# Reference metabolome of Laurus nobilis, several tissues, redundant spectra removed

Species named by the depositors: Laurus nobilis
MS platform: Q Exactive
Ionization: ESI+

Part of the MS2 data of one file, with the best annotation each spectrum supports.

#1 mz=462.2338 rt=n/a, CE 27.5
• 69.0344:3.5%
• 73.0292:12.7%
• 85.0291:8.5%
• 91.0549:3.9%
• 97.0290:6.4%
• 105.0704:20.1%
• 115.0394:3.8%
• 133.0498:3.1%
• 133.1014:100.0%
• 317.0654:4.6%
Likely formula C21H32O10 ([M+NH4]+, ion C21H36NO10+). Class: Prenol lipids.
Peaks:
  73.0292 = C3H5O2+
  85.0291 = C4H5O2+
  97.0290 = C5H5O2+
  105.0704 = C8H9+
  133.1014 = C10H13+
Candidates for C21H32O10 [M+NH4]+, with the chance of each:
  CC(C)c1ccc(COC2OC(COC3OCC(O)(CO)C3O)C(O)C(O)C2O)cc1 (in silico) (0.15)
  CC(C)c1ccc(COC2OC(COC3OCC(O)C(O)C3O)C(O)C(O)C2O)cc1 (0.11)
  none of these (0.74)

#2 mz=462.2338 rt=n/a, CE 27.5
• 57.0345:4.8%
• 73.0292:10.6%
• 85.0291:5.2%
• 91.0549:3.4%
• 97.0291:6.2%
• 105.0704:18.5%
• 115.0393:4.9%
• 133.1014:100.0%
Likely formula C21H32O10 ([M+NH4]+, ion C21H36NO10+). Class: Prenol lipids.
Peaks:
  57.0345 = C3H5O+
  73.0292 = C3H5O2+
  85.0291 = C4H5O2+
  97.0291 = C5H5O2+
  105.0704 = C8H9+
  115.0393 = C5H7O3+
  133.1014 = C10H13+
Candidates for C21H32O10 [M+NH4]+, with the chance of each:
  CC(C)c1ccc(COC2OC(COC3OCC(O)(CO)C3O)C(O)C(O)C2O)cc1 (in silico) (0.15)
  CC(C)c1ccc(COC2OC(COC3OCC(O)C(O)C3O)C(O)C(O)C2O)cc1 (0.11)
  none of these (0.74)

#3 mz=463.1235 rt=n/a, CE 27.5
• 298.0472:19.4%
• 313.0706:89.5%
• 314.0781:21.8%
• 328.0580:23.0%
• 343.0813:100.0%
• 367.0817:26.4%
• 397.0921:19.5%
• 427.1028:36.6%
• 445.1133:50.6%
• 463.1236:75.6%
Level 2: Isoscoparin | C22H22O11 | [M+H]+ | COc1cc(-c2cc(=O)c3c(O)c(C4OC(CO)C(O)C(O)C4O)c(O)cc3o2)ccc1O Regioisomers cannot be ruled out by MS2. Compound class: Flavonoids.
Peaks:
  298.0472 = C16H10O6+•
  313.0706 = C17H13O6+
  328.0580 = C17H12O7+•
  343.0813 = C18H15O7+
  367.0817 = C20H15O7+ (loss of C2H8O4)
  397.0921 = C21H17O8+ (loss of CH6O3)
  427.1028 = C22H19O9+ (loss of 2 H2O)
  445.1133 = C22H21O10+ (loss of H2O)
  463.1236 = precursor

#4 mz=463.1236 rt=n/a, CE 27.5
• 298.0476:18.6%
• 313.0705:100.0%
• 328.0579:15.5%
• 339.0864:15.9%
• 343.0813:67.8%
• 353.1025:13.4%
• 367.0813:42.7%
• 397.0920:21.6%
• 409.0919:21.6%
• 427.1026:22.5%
Putatively Isoscoparin (C22H22O11, [M+H]+): COc1cc(-c2cc(=O)c3c(O)c(C4OC(CO)C(O)C(O)C4O)c(O)cc3o2)ccc1O A positional isomer or stereoisomer could give the same spectrum. Class: Phenylpropanoids and polyketides > Flavonoids.
Peaks:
  298.0476 = C16H10O6+•
  313.0705 = C17H13O6+
  328.0579 = C17H12O7+•
  339.0864 = C19H15O6+
  343.0813 = C18H15O7+
  353.1025 = C20H17O6+
  367.0813 = C20H15O7+ (loss of C2H8O4)
  397.0920 = C21H17O8+ (loss of CH6O3)
  409.0919 = C22H17O8+ (loss of 3 H2O)
  427.1026 = C22H19O9+ (loss of 2 H2O)

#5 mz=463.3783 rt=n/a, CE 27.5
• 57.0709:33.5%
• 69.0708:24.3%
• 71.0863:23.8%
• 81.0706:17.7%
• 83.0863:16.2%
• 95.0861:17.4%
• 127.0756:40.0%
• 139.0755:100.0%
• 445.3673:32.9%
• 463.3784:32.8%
The ion is C29H51O4+.
Peaks:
  57.0709 = C4H9+
  69.0708 = C5H9+
  71.0863 = C5H11+
  81.0706 = C6H9+
  83.0863 = C6H11+
  95.0861 = C7H11+
  127.0756 = C7H11O2+
  139.0755 = C8H11O2+
  463.3784 = precursor
Candidates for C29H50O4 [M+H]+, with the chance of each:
  CC1=C(C)C(=O)C2(CCC(C)(O)CCCC(C)CCCC(C)CCCC(C)C)OC2(C)C1=O (0.13)
  Alpha-Tocospiro A, CC(=O)C1(O)C(C)=C(C)C(=O)C12CCC(C)(CCCC(C)CCCC(C)CCCC(C)C)O2 (0.13)
  CC1=C(CCC(C)(O)CCCC(C)CCCC(C)CCCC(C)C)C(=O)C2(C)OC2(C)C1=O (0.10)
  CC1=C2CCC(C)(CCCC(C)CCCC(C)CCCC(C)C)OC23OC3(C)C(C)(O)C1=O (0.08)
  CC1=C(C)C(=O)C2(C)OC(C)(CCCC(C)CCCC(C)CCCC(C)C)CCC2(O)C1=O (0.07)
  none of these (0.49)

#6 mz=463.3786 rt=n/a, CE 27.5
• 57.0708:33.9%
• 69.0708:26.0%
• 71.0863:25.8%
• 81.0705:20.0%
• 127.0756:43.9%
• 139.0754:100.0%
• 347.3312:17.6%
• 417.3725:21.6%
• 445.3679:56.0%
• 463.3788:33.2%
The ion is C29H51O4+.
Peaks:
  57.0708 = C4H9+
  69.0708 = C5H9+
  71.0863 = C5H11+
  81.0705 = C6H9+
  127.0756 = C7H11O2+
  139.0754 = C8H11O2+
  347.3312 = C24H43O+
  445.3679 = C29H49O3+ (loss of H2O)
  463.3788 = precursor

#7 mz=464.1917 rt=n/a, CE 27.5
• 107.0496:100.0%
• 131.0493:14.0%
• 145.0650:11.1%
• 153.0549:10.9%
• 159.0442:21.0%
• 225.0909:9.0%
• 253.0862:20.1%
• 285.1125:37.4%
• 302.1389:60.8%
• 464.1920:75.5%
Likely formula C23H29NO9 ([M+H]+, ion C23H30NO9+). Class: Isoquinolines and derivatives.
Peaks:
  107.0496 = C7H7O+
  131.0493 = C9H7O+
  145.0650 = C10H9O+
  153.0549 = C8H9O3+
  159.0442 = C10H7O2+
  225.0909 = C15H13O2+
  253.0862 = C16H13O3+
  285.1125 = C17H17O4+
  302.1389 = C17H20NO4+
  464.1920 = precursor

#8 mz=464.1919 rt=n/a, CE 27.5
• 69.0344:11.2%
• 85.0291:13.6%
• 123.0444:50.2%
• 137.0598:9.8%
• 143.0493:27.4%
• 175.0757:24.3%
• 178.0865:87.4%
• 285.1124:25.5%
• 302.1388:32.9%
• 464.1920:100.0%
Likely formula C23H29NO9 ([M+H]+, ion C23H30NO9+). Class: Isoquinolines and derivatives.
Peaks:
  69.0344 = C4H5O+
  85.0291 = C4H5O2+
  123.0444 = C7H7O2+
  137.0598 = C8H9O2+
  143.0493 = C10H7O+
  175.0757 = C11H11O2+
  178.0865 = C10H12NO2+
  285.1124 = C17H17O4+
  302.1388 = C17H20NO4+
  464.1920 = precursor

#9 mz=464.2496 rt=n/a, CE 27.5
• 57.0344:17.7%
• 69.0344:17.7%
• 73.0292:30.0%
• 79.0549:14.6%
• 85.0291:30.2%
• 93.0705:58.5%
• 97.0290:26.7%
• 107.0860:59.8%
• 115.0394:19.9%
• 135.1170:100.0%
[M+NH4]+ of C21H34O10: CC1(C)C2CC=C(COC3OC(COC4OCC(O)(CO)C4O)C(O)C(O)C3O)C1C2, or an isomer much like it. Class: Prenol lipids.
Peaks:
  57.0344 = C3H5O+
  69.0344 = C4H5O+
  73.0292 = C3H5O2+
  79.0549 = C6H7+
  85.0291 = C4H5O2+
  93.0705 = C7H9+
  97.0290 = C5H5O2+
  107.0860 = C8H11+
  115.0394 = C5H7O3+
  135.1170 = C10H15+
Candidates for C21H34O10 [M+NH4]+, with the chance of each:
  CC1(C)C2CC=C(COC3OC(COC4OC(CO)C(O)C4O)C(O)C(O)C3O)C1C2 (0.09)
  CC1(C)C2CC=C(COC3OC(COC4OCC(O)(CO)C4O)C(O)C(O)C3O)C1C2 (0.09)
  CC1(C)C2C=C(COC3OC(COC4OCC(O)(CO)C4O)C(O)C(O)C3O)CC1C2 (0.08)
  CC1(C)C2CC=C(COC3OC(COC4OCC(O)C(O)C4O)C(O)C(O)C3O)C1C2 (0.05)
  none of these (0.69)

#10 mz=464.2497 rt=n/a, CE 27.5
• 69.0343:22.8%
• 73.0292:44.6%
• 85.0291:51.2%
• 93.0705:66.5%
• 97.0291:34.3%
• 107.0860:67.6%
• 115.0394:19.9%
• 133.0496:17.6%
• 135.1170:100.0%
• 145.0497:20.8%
[M+NH4]+ of C21H34O10; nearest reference CC1(C)C2CC=C(COC3OC(COC4OCC(O)(CO)C4O)C(O)C(O)C3O)C1C2, or a close isomer. The isomer [(1S,5R)-6,6-Dimethylbicyclo[3.1.1]hept-2-en-2-yl]methyl 6-O-alpha-L-arabinopyranosyl-beta-D-glucopyranoside (CC1(C)C2CC=C(COC3OC(COC4OCC(O)C(O)C4O)C(O)C(O)C3O)C1C2) fits about as well. Belongs to Prenol lipids.
Peaks:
  69.0343 = C4H5O+
  73.0292 = C3H5O2+
  85.0291 = C4H5O2+
  93.0705 = C7H9+
  97.0291 = C5H5O2+
  107.0860 = C8H11+
  115.0394 = C5H7O3+
  133.0496 = C5H9O4+
  135.1170 = C10H15+
  145.0497 = C6H9O4+

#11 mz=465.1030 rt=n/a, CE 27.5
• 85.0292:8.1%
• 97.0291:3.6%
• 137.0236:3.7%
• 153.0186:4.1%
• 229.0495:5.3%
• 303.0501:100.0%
Level 2: Hyperoside | C21H20O12 | [M+H]+ | O=c1c(OC2OC(CO)C(O)C(O)C2O)c(-c2ccc(O)c(O)c2)oc2cc(O)cc(O)c12 Alternative with the same formula: Isoquercitroside (O=c1c(OC2OC(C(O)CO)C(O)C2O)c(-c2ccc(O)c(O)c2)oc2cc(O)cc(O)c12). Compound class: Phenylpropanoids and polyketides > Flavonoids.
Peaks:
  85.0292 = C4H5O2+
  97.0291 = C5H5O2+
  137.0236 = C7H5O3+
  153.0186 = C7H5O4+
  229.0495 = C13H9O4+
  303.0501 = C15H11O7+

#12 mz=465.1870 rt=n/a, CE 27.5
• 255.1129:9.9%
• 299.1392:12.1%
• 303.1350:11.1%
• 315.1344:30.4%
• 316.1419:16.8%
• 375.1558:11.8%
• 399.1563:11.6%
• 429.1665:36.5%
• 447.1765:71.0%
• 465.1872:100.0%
Best ion formula, uncertain: C22H29N2O9+.
Peaks:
  255.1129 = C15H15N2O2+
  299.1392 = C17H19N2O3+
  303.1350 = C16H19N2O4+
  315.1344 = C17H19N2O4+
  316.1419 = C17H20N2O4+•
  375.1558 = C19H23N2O6+ (loss of C3H6O3)
  399.1563 = C21H23N2O6+ (loss of CH6O3)
  429.1665 = C22H25N2O7+ (loss of 2 H2O)
  447.1765 = C22H27N2O8+ (loss of H2O)
  465.1872 = precursor

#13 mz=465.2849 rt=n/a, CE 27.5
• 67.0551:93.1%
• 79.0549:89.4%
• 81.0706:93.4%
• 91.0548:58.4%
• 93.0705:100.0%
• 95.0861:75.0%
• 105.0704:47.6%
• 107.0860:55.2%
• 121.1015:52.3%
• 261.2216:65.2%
The ion is C26H41O7+.
Peaks:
  67.0551 = C5H7+
  79.0549 = C6H7+
  81.0706 = C6H9+
  91.0548 = C7H7+
  93.0705 = C7H9+
  95.0861 = C7H11+
  105.0704 = C8H9+
  107.0860 = C8H11+
  121.1015 = C9H13+
  261.2216 = C18H29O+

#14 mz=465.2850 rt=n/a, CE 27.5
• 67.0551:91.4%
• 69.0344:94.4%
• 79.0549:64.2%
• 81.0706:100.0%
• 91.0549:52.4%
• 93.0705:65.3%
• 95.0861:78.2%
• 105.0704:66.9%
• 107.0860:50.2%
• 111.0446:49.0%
The ion is C26H41O7+.
Peaks:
  67.0551 = C5H7+
  69.0344 = C4H5O+
  79.0549 = C6H7+
  81.0706 = C6H9+
  91.0549 = C7H7+
  93.0705 = C7H9+
  95.0861 = C7H11+
  105.0704 = C8H9+
  107.0860 = C8H11+
  111.0446 = C6H7O2+

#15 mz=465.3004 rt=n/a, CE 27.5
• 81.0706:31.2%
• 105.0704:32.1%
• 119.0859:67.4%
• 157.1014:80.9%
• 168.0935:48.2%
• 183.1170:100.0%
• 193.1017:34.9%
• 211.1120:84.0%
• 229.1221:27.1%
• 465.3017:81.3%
Best ion formula, uncertain: C30H41O4+.
Peaks:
  81.0706 = C6H9+
  105.0704 = C8H9+
  119.0859 = C9H11+
  157.1014 = C12H13+
  168.0935 = C13H12+•
  183.1170 = C14H15+
  193.1017 = C15H13+
  211.1120 = C15H15O+
  229.1221 = C15H17O2+
  465.3017 = precursor

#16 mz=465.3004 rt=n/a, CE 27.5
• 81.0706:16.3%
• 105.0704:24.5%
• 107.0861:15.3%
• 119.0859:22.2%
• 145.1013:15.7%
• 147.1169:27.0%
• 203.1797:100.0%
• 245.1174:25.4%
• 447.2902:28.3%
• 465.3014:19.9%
Best ion formula, uncertain: C30H41O4+.
Peaks:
  81.0706 = C6H9+
  105.0704 = C8H9+
  107.0861 = C8H11+
  119.0859 = C9H11+
  145.1013 = C11H13+
  147.1169 = C11H15+
  203.1797 = C15H23+
  245.1174 = C15H17O3+
  447.2902 = C30H39O3+ (loss of H2O)
  465.3014 = precursor

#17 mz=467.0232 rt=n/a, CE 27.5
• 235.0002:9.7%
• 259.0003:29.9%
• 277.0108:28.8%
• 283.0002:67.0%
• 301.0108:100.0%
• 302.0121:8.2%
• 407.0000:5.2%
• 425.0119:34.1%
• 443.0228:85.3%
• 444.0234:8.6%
Not annotated.

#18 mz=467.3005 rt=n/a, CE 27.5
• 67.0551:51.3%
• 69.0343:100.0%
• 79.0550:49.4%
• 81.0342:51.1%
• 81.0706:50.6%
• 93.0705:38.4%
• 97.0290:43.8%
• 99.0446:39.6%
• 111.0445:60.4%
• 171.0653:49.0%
The ion is C26H43O7+.
Peaks:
  67.0551 = C5H7+
  69.0343 = C4H5O+
  79.0550 = C6H7+
  81.0342 = C5H5O+
  81.0706 = C6H9+
  93.0705 = C7H9+
  97.0290 = C5H5O2+
  99.0446 = C5H7O2+
  111.0445 = C6H7O2+
  171.0653 = C8H11O4+

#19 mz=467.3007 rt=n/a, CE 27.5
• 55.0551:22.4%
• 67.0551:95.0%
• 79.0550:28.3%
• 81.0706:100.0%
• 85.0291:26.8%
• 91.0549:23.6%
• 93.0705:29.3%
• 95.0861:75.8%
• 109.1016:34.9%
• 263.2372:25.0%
The ion is C26H43O7+.
Peaks:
  55.0551 = C4H7+
  67.0551 = C5H7+
  79.0550 = C6H7+
  81.0706 = C6H9+
  85.0291 = C4H5O2+
  91.0549 = C7H7+
  93.0705 = C7H9+
  95.0861 = C7H11+
  109.1016 = C8H13+
  263.2372 = C18H31O+

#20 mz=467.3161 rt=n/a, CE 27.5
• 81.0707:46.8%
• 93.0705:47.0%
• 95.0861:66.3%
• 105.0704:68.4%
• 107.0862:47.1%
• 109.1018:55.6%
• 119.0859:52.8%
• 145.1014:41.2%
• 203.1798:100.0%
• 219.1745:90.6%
The ion is C30H43O4+.
Peaks:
  81.0707 = C6H9+
  93.0705 = C7H9+
  95.0861 = C7H11+
  105.0704 = C8H9+
  107.0862 = C8H11+
  109.1018 = C8H13+
  119.0859 = C9H11+
  145.1014 = C11H13+
  203.1798 = C15H23+
  219.1745 = C15H23O+

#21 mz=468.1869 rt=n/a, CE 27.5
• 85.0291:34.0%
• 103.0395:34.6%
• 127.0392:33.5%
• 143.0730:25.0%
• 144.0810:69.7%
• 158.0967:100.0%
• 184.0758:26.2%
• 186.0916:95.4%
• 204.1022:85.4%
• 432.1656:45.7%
The ion is C22H30NO10+.
Peaks:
  85.0291 = C4H5O2+
  103.0395 = C4H7O3+
  127.0392 = C6H7O3+
  143.0730 = C10H9N+•
  144.0810 = C10H10N+
  158.0967 = C11H12N+
  184.0758 = C12H10NO+
  186.0916 = C12H12NO+
  204.1022 = C12H14NO2+
  432.1656 = C22H26NO8+ (loss of 2 H2O)

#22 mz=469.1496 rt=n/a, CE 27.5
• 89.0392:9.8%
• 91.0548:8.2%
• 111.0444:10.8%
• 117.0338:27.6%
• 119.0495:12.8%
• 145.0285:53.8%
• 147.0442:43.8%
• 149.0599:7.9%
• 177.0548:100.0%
The ion is C25H25O9+. Class: Cinnamic acids and derivatives.
Peaks:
  89.0392 = C7H5+
  91.0548 = C7H7+
  111.0444 = C6H7O2+
  117.0338 = C8H5O+
  119.0495 = C8H7O+
  145.0285 = C9H5O2+
  147.0442 = C9H7O2+
  149.0599 = C9H9O2+
  177.0548 = C10H9O3+

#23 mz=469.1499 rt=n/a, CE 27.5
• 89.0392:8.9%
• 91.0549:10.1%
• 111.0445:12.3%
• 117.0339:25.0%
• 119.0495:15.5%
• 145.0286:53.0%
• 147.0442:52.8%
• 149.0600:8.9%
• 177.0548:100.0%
The ion is C25H25O9+. Class: Cinnamic acids and derivatives.
Peaks:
  89.0392 = C7H5+
  91.0549 = C7H7+
  111.0445 = C6H7O2+
  117.0339 = C8H5O+
  119.0495 = C8H7O+
  145.0286 = C9H5O2+
  147.0442 = C9H7O2+
  149.0600 = C9H9O2+
  177.0548 = C10H9O3+

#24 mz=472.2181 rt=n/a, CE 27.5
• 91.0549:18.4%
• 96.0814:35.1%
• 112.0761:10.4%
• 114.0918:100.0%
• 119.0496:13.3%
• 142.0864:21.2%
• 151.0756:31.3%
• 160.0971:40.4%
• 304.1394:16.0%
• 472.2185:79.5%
Best ion formula, uncertain: C22H34NO10+.
Peaks:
  91.0549 = C7H7+
  96.0814 = C6H10N+
  112.0761 = C6H10NO+
  114.0918 = C6H12NO+
  119.0496 = C8H7O+
  142.0864 = C7H12NO2+
  151.0756 = C9H11O2+
  160.0971 = C7H14NO3+
  304.1394 = C13H22NO7+
  472.2185 = precursor

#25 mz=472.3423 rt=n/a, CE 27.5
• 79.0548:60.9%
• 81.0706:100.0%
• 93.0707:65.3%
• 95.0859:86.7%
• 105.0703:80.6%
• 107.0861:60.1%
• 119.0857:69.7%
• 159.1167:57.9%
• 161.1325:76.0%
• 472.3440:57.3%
The ion is C29H46NO4+. Class: Steroids and steroid derivatives.
Peaks:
  79.0548 = C6H7+
  81.0706 = C6H9+
  93.0707 = C7H9+
  95.0859 = C7H11+
  105.0703 = C8H9+
  107.0861 = C8H11+
  119.0857 = C9H11+
  159.1167 = C12H15+
  161.1325 = C12H17+
  472.3440 = precursor

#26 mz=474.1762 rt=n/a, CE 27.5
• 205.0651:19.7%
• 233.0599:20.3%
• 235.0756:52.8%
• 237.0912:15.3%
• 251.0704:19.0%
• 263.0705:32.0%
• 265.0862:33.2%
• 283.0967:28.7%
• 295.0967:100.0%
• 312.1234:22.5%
Likely formula C24H27NO9 ([M+H]+, ion C24H28NO9+).
Peaks:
  205.0651 = C15H9O+
  233.0599 = C16H9O2+
  235.0756 = C16H11O2+
  237.0912 = C16H13O2+
  251.0704 = C16H11O3+
  263.0705 = C17H11O3+
  265.0862 = C17H13O3+
  283.0967 = C17H15O4+
  295.0967 = C18H15O4+
  312.1234 = C18H18NO4+

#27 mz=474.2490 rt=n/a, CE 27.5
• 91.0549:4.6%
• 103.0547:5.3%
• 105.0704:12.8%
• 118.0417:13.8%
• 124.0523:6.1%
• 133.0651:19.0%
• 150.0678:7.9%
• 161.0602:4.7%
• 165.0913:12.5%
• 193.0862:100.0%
Likely formula C26H32O7 ([M+NH4]+, ion C26H36NO7+).
Peaks:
  91.0549 = C7H7+
  103.0547 = C8H7+
  105.0704 = C8H9+
  118.0417 = C8H6O+•
  133.0651 = C9H9O+
  161.0602 = C10H9O2+
  165.0913 = C10H13O2+
  193.0862 = C11H13O3+

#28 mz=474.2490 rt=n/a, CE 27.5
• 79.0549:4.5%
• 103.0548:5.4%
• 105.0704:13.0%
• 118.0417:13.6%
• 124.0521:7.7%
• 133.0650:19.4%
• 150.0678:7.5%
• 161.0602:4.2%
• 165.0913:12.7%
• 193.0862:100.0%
Likely formula C26H32O7 ([M+NH4]+, ion C26H36NO7+).
Peaks:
  79.0549 = C6H7+
  103.0548 = C8H7+
  105.0704 = C8H9+
  118.0417 = C8H6O+•
  133.0650 = C9H9O+
  161.0602 = C10H9O2+
  165.0913 = C10H13O2+
  193.0862 = C11H13O3+

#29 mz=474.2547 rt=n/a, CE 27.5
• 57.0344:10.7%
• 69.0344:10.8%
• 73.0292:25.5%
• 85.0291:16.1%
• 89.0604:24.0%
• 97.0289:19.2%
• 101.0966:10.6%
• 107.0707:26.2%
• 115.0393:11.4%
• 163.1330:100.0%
Likely formula C19H36O12 ([M+NH4]+, ion C19H40NO12+). Class: Organooxygen compounds.
Peaks:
  57.0344 = C3H5O+
  69.0344 = C4H5O+
  73.0292 = C3H5O2+
  85.0291 = C4H5O2+
  89.0604 = C4H9O2+
  97.0289 = C5H5O2+
  101.0966 = C6H13O+
  107.0707 = C4H11O3+
  115.0393 = C5H7O3+
  163.1330 = C8H19O3+

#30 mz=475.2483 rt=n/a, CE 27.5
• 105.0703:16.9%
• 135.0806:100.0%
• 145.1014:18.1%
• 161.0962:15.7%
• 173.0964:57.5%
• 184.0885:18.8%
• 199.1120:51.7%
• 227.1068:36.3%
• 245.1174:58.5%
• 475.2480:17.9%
The ion is C30H35O5+.
Peaks:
  105.0703 = C8H9+
  135.0806 = C9H11O+
  145.1014 = C11H13+
  161.0962 = C11H13O+
  173.0964 = C12H13O+
  184.0885 = C13H12O+•
  199.1120 = C14H15O+
  227.1068 = C15H15O2+
  245.1174 = C15H17O3+
  475.2480 = precursor
